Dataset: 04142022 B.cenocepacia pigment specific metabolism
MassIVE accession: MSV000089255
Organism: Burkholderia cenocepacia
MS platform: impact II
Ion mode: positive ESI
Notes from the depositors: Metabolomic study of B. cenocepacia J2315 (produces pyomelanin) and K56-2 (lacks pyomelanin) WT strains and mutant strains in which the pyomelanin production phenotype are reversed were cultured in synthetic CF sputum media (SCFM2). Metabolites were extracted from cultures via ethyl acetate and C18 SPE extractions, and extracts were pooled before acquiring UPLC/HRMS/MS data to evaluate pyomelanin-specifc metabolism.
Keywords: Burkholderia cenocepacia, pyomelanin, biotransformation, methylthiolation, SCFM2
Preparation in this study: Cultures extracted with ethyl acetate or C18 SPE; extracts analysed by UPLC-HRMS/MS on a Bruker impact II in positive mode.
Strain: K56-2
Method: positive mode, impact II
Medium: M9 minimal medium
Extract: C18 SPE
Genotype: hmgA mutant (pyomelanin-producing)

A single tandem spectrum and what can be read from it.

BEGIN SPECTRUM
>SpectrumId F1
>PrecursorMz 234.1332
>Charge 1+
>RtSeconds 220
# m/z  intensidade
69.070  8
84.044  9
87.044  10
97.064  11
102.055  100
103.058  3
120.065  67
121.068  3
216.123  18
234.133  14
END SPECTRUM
Level 3: related to the [M+H]+ ion of Thr-C7:0, CCCCCCC(=O)NC(C(=O)O)C(C)O, with +O -CH2 (+1.9793 Da). Formula C10H19NO5, [M+H]+. The formula is firmer than the structure.
Assigned peaks: 84.044 = C4H6NO+; 97.064 = C6H9O+; 102.055 = C4H8NO2+; 120.065 = C4H10NO3+; 216.123 = C10H18NO4+ (H2O lost); 234.133 = precursor
